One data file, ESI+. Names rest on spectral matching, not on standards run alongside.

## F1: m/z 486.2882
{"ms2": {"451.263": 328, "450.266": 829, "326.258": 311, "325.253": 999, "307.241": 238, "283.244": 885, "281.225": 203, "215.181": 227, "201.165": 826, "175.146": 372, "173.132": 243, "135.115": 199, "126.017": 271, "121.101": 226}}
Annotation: The precursor loses H4O2 (two waters) to 450.266. Level 2: C25H43NO6S | [M+H]+ | CC(CC(=O)NCCS(=O)(=O)O)C1CCC2C3C(O)CC4CC(O)CCC4(C)C3CCC12C. Observed at 259 s.

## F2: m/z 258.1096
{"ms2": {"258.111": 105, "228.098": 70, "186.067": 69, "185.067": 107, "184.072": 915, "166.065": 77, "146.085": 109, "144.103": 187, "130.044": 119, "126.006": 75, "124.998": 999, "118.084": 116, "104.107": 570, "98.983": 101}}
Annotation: Peaks explained: 228.098 C7H19NO5P+, 184.072 C5H15NO4P+, 124.998 C2H6O4P+, 104.107 C5H14NO+, 98.983 H4O4P+. The ion is C8H21NO6P+. Likely class: Glycerophospholipids. Estimated probability 1.00. Observed at 18 s.

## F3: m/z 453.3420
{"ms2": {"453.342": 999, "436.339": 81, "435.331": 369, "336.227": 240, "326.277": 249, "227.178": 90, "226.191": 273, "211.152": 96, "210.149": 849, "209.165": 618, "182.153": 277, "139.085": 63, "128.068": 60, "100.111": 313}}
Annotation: Fragment formulas: 435.331 C24H43N4O3+, 210.149 C12H20NO2+, 209.165 C12H21N2O+, 100.111 C6H14N+. The ion is C24H45N4O4+. Estimated probability 1.00. Observed at 194 s.

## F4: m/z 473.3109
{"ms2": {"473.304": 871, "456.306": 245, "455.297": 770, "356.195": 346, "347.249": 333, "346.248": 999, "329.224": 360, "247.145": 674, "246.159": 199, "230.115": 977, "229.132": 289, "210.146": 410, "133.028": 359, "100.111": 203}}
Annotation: Assigned ions: 455.297 C26H39N4O3+, 247.145 C19H19+, 230.115 C14H16NO2+, 133.028 C8H5O2+. Ion C26H41N4O4+, likely [M+H]+ of C26H40N4O4; structure open. Estimated probability 0.92. Observed at 223 s.

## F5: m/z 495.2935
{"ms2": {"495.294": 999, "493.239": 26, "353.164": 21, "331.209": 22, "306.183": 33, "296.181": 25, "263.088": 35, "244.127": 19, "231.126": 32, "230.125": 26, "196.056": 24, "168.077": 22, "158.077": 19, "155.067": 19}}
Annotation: Ion C26H40N4NaO4+, likely [M+Na]+ of C26H40N4O4; structure open. Another ion of the same compound would help confirm this. Estimated probability 0.91. Observed at 224 s.

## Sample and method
Source given for the study: animalia
MS platform: maXis
Preparation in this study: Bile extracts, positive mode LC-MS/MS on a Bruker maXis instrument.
Material: bile
Method: positive mode LC-MS/MS, maXis
Data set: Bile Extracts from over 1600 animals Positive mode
Tags: Bile Acids, Animals, Bile Salts
Accession: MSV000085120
